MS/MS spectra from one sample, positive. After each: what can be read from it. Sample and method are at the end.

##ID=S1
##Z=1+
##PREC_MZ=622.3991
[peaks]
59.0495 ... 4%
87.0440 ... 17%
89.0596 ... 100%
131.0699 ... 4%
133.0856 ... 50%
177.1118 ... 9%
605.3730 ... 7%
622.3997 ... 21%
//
C27H60NO14+; most likely C27H56O14 as [M+NH4]+. No structure assigned. Likely class: Organooxygen compounds. (p = 0.95). Elutes at 3.7 min.
Fragment ions: m/z 622.3997 C27H60NO14+ (precursor); m/z 605.3730 C27H57O14+ loss of NH3; m/z 89.0596 C4H9O2+; m/z 87.0440 C4H7O2+
Structure candidates for C27H56O14 [M+NH4]+, most likely first: COCCOCCOCCOCCOCCOCCOCCOCCOCCOCCOCCOCCOCCO 30%; CC(O)COCCOCCOCCOCCOCCOCCOCCOCCOCCOCCOCCOCCO (in silico) 4%; not listed 66%

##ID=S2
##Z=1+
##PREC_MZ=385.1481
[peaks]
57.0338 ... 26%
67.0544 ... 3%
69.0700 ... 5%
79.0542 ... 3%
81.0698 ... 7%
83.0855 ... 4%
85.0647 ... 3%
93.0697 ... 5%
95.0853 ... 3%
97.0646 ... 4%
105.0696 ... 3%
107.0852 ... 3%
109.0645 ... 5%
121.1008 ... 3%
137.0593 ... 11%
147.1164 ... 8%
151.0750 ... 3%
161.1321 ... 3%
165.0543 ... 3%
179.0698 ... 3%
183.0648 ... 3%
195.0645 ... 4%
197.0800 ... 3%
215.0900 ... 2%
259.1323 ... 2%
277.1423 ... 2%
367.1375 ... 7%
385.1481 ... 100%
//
Ion formula C18H25O9+; adduct and structure open. (p = 0.95). Elutes at 3.7 min.
Fragment ions: m/z 385.1481 C18H25O9+ (precursor); m/z 367.1375 C18H23O8+ loss of H2O; m/z 277.1423 C16H21O4+ loss of C2H4O5; m/z 259.1323 C16H19O3+ loss of C2H6O6; m/z 215.0900 C10H15O5+ loss of C8H10O4; m/z 197.0800 C10H13O4+ loss of C8H12O5; m/z 195.0645 C10H11O4+ loss of C8H14O5; m/z 183.0648 C9H11O4+; m/z 179.0698 C10H11O3+; m/z 165.0543 C9H9O3+; m/z 161.1321 C12H17+; m/z 151.0750 C9H11O2+; m/z 147.1164 C11H15+; m/z 137.0593 C8H9O2+; m/z 121.1008 C9H13+; m/z 109.0645 C7H9O+; m/z 107.0852 C8H11+; m/z 105.0696 C8H9+; m/z 97.0646 C6H9O+; m/z 95.0853 C7H11+; m/z 93.0697 C7H9+; m/z 85.0647 C5H9O+; m/z 83.0855 C6H11+; m/z 81.0698 C6H9+; m/z 79.0542 C6H7+; m/z 69.0700 C5H9+; m/z 67.0544 C5H7+; m/z 57.0338 C3H5O+

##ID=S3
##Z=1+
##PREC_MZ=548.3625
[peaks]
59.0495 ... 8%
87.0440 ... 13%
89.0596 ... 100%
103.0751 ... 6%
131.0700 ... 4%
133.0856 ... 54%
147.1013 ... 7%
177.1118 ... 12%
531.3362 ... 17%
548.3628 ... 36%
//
C24H54NO12+; most likely C24H50O12 as [M+NH4]+. No structure assigned. Likely class: Organooxygen compounds. (p = 0.92). Elutes at 3.8 min.
Fragment ions: m/z 548.3628 C24H54NO12+ (precursor); m/z 531.3362 C24H51O12+ loss of NH3; m/z 147.1013 C7H15O3+; m/z 103.0751 C5H11O2+; m/z 89.0596 C4H9O2+; m/z 87.0440 C4H7O2+; m/z 59.0495 C3H7O+
Structure candidates for C24H50O12 [M+NH4]+, most likely first: CCOCCOCCOCCOCCOCCOCCOCCOCCOCCOCCOCCO (in silico) 13%; not listed 87%

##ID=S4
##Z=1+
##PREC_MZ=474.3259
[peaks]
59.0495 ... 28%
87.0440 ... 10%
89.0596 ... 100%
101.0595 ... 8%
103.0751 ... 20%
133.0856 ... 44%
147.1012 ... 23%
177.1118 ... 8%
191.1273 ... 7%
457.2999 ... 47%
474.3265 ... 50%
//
C21H48NO10+; most likely C21H44O10 as [M+NH4]+. No structure assigned. Likely class: Organooxygen compounds. (p = 0.97). Elutes at 3.8 min.
Fragment ions: m/z 474.3265 C21H48NO10+ (precursor); m/z 457.2999 C21H45O10+ loss of NH3; m/z 191.1273 C9H19O4+; m/z 147.1012 C7H15O3+; m/z 103.0751 C5H11O2+; m/z 101.0595 C5H9O2+; m/z 89.0596 C4H9O2+; m/z 87.0440 C4H7O2+; m/z 59.0495 C3H7O+
Structure candidates for C21H44O10 [M+NH4]+, most likely first: CCOCCOCCOCCOCCOCCOCCOCCOCCOCCOC 12%; not listed 88%

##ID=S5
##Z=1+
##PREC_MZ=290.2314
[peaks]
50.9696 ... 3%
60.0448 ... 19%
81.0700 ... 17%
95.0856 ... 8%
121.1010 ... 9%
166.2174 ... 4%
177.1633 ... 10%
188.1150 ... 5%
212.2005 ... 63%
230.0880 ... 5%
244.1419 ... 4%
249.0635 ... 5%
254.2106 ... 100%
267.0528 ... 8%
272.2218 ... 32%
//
C15H32NO4+; most likely C15H31NO4 as [M+H]+. No structure assigned. (p = 0.78). Elutes at 3.8 min.
Fragment ions: m/z 272.2218 C15H30NO3+ loss of H2O; m/z 254.2106 C15H28NO2+ loss of 2 H2O; m/z 212.2005 C13H26NO+ loss of C2H6O3; m/z 177.1633 C13H21+ loss of C2H11NO4; m/z 121.1010 C9H13+ loss of C6H19NO4; m/z 95.0856 C7H11+ loss of C8H21NO4; m/z 81.0700 C6H9+; m/z 60.0448 C2H6NO+

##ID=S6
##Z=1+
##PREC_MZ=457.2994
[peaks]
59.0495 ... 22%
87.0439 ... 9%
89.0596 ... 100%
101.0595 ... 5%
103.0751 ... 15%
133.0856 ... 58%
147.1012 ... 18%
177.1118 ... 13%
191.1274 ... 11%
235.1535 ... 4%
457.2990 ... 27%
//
Ion formula C21H45O10+; adduct and structure open. Likely class: Organooxygen compounds. (p = 0.98). Elutes at 3.8 min.
Fragment ions: m/z 457.2990 C21H45O10+ (precursor); m/z 191.1274 C9H19O4+; m/z 147.1012 C7H15O3+; m/z 103.0751 C5H11O2+; m/z 101.0595 C5H9O2+; m/z 89.0596 C4H9O2+; m/z 87.0439 C4H7O2+; m/z 59.0495 C3H7O+

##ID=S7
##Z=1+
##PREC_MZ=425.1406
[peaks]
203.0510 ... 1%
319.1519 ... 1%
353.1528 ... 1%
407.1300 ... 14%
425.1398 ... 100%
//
Ion formula C18H26NaO10+; adduct and structure open. (p = 0.91). Elutes at 3.8 min.
Fragment ions: m/z 425.1398 C18H26NaO10+ (precursor); m/z 407.1300 C18H24NaO9+ loss of H2O; m/z 319.1519 C16H24NaO5+ loss of C2H2O5

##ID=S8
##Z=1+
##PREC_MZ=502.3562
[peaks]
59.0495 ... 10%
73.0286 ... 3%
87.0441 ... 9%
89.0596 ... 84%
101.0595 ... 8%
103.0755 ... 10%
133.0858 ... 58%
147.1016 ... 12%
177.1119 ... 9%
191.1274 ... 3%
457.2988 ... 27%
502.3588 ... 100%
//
C23H52NO10+; most likely C23H48O10 as [M+NH4]+. No structure assigned. Likely class: Organooxygen compounds. (p = 0.95). Elutes at 3.9 min.
Fragment ions: m/z 502.3588 C23H52NO10+ (precursor); m/z 457.2988 C21H45O10+ loss of C2H7N; m/z 147.1016 C7H15O3+; m/z 103.0755 C5H11O2+; m/z 101.0595 C5H9O2+; m/z 89.0596 C4H9O2+; m/z 87.0441 C4H7O2+; m/z 73.0286 C3H5O2+; m/z 59.0495 C3H7O+

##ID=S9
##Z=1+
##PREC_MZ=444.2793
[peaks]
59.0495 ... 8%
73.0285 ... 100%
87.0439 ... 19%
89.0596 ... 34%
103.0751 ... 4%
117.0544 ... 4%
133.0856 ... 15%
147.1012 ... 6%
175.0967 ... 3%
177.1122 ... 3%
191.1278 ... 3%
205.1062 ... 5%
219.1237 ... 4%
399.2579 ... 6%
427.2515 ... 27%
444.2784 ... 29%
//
Best ion formula, uncertain: C19H42NO10+. (p = 0.51). Elutes at 3.9 min.
Fragment ions: m/z 444.2784 C19H42NO10+ (precursor); m/z 399.2579 C18H39O9+ loss of CH3NO; m/z 205.1062 C9H17O5+; m/z 147.1012 C7H15O3+; m/z 117.0544 C5H9O3+; m/z 103.0751 C5H11O2+; m/z 89.0596 C4H9O2+; m/z 87.0439 C4H7O2+; m/z 73.0285 C3H5O2+; m/z 59.0495 C3H7O+

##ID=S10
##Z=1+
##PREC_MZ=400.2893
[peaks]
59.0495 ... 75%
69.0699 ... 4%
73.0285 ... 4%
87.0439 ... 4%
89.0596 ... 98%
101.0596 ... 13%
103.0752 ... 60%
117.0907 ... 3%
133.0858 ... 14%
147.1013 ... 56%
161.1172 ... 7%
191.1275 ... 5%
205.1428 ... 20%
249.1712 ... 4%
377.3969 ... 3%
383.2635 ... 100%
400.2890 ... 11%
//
C18H42NO8+; most likely C18H38O8 as [M+NH4]+. No structure assigned. Likely class: Organooxygen compounds. (p = 0.98). Elutes at 3.9 min.
Fragment ions: m/z 400.2890 C18H42NO8+ (precursor); m/z 383.2635 C18H39O8+ loss of NH3; m/z 205.1428 C10H21O4+ loss of C8H21NO4; m/z 191.1275 C9H19O4+; m/z 161.1172 C8H17O3+; m/z 147.1013 C7H15O3+; m/z 103.0752 C5H11O2+; m/z 101.0596 C5H9O2+; m/z 89.0596 C4H9O2+; m/z 87.0439 C4H7O2+; m/z 59.0495 C3H7O+

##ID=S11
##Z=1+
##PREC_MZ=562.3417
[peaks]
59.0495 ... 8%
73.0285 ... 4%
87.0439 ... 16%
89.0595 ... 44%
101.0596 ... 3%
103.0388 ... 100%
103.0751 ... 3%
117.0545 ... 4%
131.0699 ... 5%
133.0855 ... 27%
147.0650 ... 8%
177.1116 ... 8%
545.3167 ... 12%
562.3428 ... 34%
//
C24H52NO13+; most likely C24H48O13 as [M+NH4]+. No structure assigned. Likely class: Carboxylic acids and derivatives. (p = 0.98). Elutes at 3.9 min.
Fragment ions: m/z 562.3428 C24H52NO13+ (precursor); m/z 545.3167 C24H49O13+ loss of NH3; m/z 147.0650 C6H11O4+; m/z 131.0699 C6H11O3+; m/z 103.0388 C4H7O3+; m/z 89.0595 C4H9O2+; m/z 87.0439 C4H7O2+; m/z 73.0285 C3H5O2+; m/z 59.0495 C3H7O+
Structure candidates for C24H48O13 [M+NH4]+, most likely first: CCOC(=O)COCCOCCOCCOCCOCCOCCOCCOCCOCCOCCO (in silico) 19%; COC(=O)CCOCCOCCOCCOCCOCCOCCOCCOCCOCCOCCO 3%; not listed 78%

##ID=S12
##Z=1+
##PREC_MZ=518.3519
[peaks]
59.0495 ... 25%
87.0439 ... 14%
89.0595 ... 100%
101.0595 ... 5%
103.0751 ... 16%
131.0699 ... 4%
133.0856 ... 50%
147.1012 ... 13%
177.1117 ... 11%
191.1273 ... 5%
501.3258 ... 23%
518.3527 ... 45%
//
C23H52NO11+; most likely C23H48O11 as [M+NH4]+. No structure assigned. Likely class: Organooxygen compounds. (p = 0.96). Elutes at 3.9 min.
Fragment ions: m/z 518.3527 C23H52NO11+ (precursor); m/z 501.3258 C23H49O11+ loss of NH3; m/z 191.1273 C9H19O4+; m/z 147.1012 C7H15O3+; m/z 103.0751 C5H11O2+; m/z 101.0595 C5H9O2+; m/z 89.0595 C4H9O2+; m/z 87.0439 C4H7O2+; m/z 59.0495 C3H7O+

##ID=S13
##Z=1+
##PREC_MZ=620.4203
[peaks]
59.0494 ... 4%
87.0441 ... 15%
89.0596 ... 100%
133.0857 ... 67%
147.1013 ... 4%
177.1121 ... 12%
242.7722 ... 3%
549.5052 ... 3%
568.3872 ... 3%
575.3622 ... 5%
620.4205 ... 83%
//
C28H62NO13+; most likely C28H58O13 as [M+NH4]+. No structure assigned. Likely class: Organooxygen compounds. (p = 0.94). Elutes at 4.0 min.
Fragment ions: m/z 620.4205 C28H62NO13+ (precursor); m/z 575.3622 C26H55O13+ loss of C2H7N; m/z 147.1013 C7H15O3+; m/z 89.0596 C4H9O2+; m/z 87.0441 C4H7O2+

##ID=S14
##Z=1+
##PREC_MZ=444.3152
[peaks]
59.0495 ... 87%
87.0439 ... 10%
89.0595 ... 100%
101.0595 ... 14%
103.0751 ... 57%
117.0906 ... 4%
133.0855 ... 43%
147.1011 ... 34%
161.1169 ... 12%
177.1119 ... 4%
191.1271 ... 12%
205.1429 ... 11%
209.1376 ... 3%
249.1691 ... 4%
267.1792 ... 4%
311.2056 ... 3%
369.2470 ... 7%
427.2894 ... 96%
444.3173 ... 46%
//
C20H46NO9+; most likely C20H42O9 as [M+NH4]+. No structure assigned. Likely class: Organooxygen compounds. (p = 0.91). Elutes at 4.0 min.
Fragment ions: m/z 444.3173 C20H46NO9+ (precursor); m/z 427.2894 C20H43O9+ loss of NH3; m/z 369.2470 C17H37O8+ loss of C3H9NO; m/z 267.1792 C12H27O6+ loss of C8H19NO3; m/z 205.1429 C10H21O4+; m/z 191.1271 C9H19O4+; m/z 161.1169 C8H17O3+; m/z 147.1011 C7H15O3+; m/z 117.0906 C6H13O2+; m/z 103.0751 C5H11O2+; m/z 101.0595 C5H9O2+; m/z 89.0595 C4H9O2+; m/z 87.0439 C4H7O2+; m/z 59.0495 C3H7O+

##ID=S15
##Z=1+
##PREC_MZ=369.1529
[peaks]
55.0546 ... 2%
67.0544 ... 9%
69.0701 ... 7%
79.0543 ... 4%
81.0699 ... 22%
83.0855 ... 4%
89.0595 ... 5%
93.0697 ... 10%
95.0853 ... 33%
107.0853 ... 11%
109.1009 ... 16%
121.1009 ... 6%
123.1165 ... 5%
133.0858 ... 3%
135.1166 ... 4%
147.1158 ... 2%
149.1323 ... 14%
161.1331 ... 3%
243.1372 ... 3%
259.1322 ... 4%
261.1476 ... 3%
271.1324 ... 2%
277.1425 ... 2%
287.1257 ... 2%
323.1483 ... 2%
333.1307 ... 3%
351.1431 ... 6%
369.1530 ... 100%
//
Best ion formula, uncertain: C18H25O8+. This ion alone may not settle the call. (p = 0.66). Elutes at 4.0 min.
Fragment ions: m/z 369.1530 C18H25O8+ (precursor); m/z 351.1431 C18H23O7+ loss of H2O; m/z 323.1483 C17H23O6+ loss of CH2O2; m/z 277.1425 C16H21O4+ loss of C2H4O4; m/z 271.1324 C17H19O3+ loss of CH6O5; m/z 261.1476 C16H21O3+ loss of C2H4O5; m/z 259.1322 C16H19O3+ loss of C2H6O5; m/z 243.1372 C16H19O2+ loss of C2H6O6; m/z 161.1331 C12H17+; m/z 149.1323 C11H17+; m/z 147.1158 C11H15+; m/z 135.1166 C10H15+; m/z 123.1165 C9H15+; m/z 121.1009 C9H13+; m/z 109.1009 C8H13+; m/z 107.0853 C8H11+; m/z 95.0853 C7H11+; m/z 93.0697 C7H9+; m/z 89.0595 C4H9O2+; m/z 83.0855 C6H11+; m/z 81.0699 C6H9+; m/z 79.0543 C6H7+; m/z 69.0701 C5H9+; m/z 67.0544 C5H7+; m/z 55.0546 C4H7+

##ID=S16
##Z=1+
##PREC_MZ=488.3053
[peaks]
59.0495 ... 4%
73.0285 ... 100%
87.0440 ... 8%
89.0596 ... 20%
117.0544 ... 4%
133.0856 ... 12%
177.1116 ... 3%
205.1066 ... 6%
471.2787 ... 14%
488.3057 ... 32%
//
Ion formula C21H46NO11+; adduct and structure open. (p = 0.96). Elutes at 4.0 min.
Fragment ions: m/z 488.3057 C21H46NO11+ (precursor); m/z 471.2787 C21H43O11+ loss of NH3; m/z 205.1066 C9H17O5+; m/z 117.0544 C5H9O3+; m/z 89.0596 C4H9O2+; m/z 87.0440 C4H7O2+; m/z 73.0285 C3H5O2+; m/z 59.0495 C3H7O+
Structure candidates, most likely first: CCOC(=O)CCOCCOCCOCCOCCOCCOCCOCCOCCO as [M+NH4]+ 27%; OCCOCCOCCOCCOCCOCCOCCOCCOCCOCC1CO1 as [M+NH4]+ 7%; NCOCCOCCOCCOCCOCCOCCOCCOCCOCCOCCO as [M+H]+ 3%; O=CCCOCCOCCOCCOCCOCCOCCOCCOCCOCCO as [M+NH4]+ (in silico) 3%; not listed 60%

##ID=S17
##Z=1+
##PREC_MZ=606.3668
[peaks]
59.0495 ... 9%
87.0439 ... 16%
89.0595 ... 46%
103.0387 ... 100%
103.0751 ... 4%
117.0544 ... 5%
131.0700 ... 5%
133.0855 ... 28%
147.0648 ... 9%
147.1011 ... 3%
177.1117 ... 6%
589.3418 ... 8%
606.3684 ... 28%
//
C26H56NO14+; most likely C26H52O14 as [M+NH4]+. No structure assigned. (p = 0.98). Elutes at 4.0 min.
Fragment ions: m/z 606.3684 C26H56NO14+ (precursor); m/z 589.3418 C26H53O14+ loss of NH3; m/z 147.0648 C6H11O4+; m/z 131.0700 C6H11O3+; m/z 117.0544 C5H9O3+; m/z 103.0751 C5H11O2+; m/z 103.0387 C4H7O3+; m/z 89.0595 C4H9O2+; m/z 87.0439 C4H7O2+; m/z 59.0495 C3H7O+
Structure candidates for C26H52O14 [M+NH4]+, most likely first: CCOC(=O)COCCOCCOCCOCCOCCOCCOCCOCCOCCOCCOCCO (in silico) 11%; COC(=O)CCOCCOCCOCCOCCOCCOCCOCCOCCOCCOCCOCCO 6%; not listed 83%

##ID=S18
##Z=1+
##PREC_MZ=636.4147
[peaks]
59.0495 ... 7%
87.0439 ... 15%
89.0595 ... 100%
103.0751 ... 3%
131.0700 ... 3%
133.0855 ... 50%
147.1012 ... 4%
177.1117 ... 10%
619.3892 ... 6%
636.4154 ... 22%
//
C28H62NO14+; most likely C28H58O14 as [M+NH4]+. No structure assigned. Likely class: Organooxygen compounds. (p = 0.93). Elutes at 4.1 min.
Fragment ions: m/z 636.4154 C28H62NO14+ (precursor); m/z 619.3892 C28H59O14+ loss of NH3; m/z 89.0595 C4H9O2+; m/z 87.0439 C4H7O2+; m/z 59.0495 C3H7O+
Structure candidates for C28H58O14 [M+NH4]+, most likely first: CCOCCOCCOCCOCCOCCOCCOCCOCCOCCOCCOCCOCCOCCO 19%; OCCOCCOCCOCCOCCOCCOCCCCOCCOCCOCCOCCOCCOCCO (in silico) 13%; not listed 68%

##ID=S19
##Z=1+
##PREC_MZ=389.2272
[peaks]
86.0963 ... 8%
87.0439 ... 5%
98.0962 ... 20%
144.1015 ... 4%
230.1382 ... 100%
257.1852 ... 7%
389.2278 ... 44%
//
C18H33N2O7+; most likely C18H32N2O7 as [M+H]+. No structure assigned. Likely class: Carboxylic acids and derivatives. (p = 0.93). Elutes at 4.1 min.
Fragment ions: m/z 389.2278 C18H33N2O7+ (precursor); m/z 257.1852 C13H25N2O3+ loss of C5H8O4; m/z 230.1382 C11H20NO4+ loss of C7H13NO3; m/z 144.1015 C7H14NO2+; m/z 98.0962 C6H12N+; m/z 87.0439 C4H7O2+; m/z 86.0963 C5H12N+

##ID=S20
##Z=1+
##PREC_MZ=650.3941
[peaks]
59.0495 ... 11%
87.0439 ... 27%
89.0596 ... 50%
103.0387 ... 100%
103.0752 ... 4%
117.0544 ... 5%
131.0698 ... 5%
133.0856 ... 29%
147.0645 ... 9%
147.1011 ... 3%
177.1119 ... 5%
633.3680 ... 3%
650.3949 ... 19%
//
C28H60NO15+; most likely C28H56O15 as [M+NH4]+. No structure assigned. Likely class: Carboxylic acids and derivatives. (p = 0.98). Elutes at 4.1 min.
Fragment ions: m/z 650.3949 C28H60NO15+ (precursor); m/z 147.0645 C6H11O4+; m/z 131.0698 C6H11O3+; m/z 117.0544 C5H9O3+; m/z 103.0752 C5H11O2+; m/z 103.0387 C4H7O3+; m/z 89.0596 C4H9O2+; m/z 87.0439 C4H7O2+; m/z 59.0495 C3H7O+
Structure candidates for C28H56O15 [M+NH4]+, most likely first: CCOC(=O)COCCOCCOCCOCCOCCOCCOCCOCCOCCOCCOCCOCCO (in silico) 6%; COC(=O)CCOCCOCCOCCOCCOCCOCCOCCOCCOCCOCCOCCOCCO 4%; not listed 90%

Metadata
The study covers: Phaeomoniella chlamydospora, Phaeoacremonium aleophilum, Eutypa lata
MS platform: Q Exactive
Material: fungal culture extract
Study: Fungal Siderophores
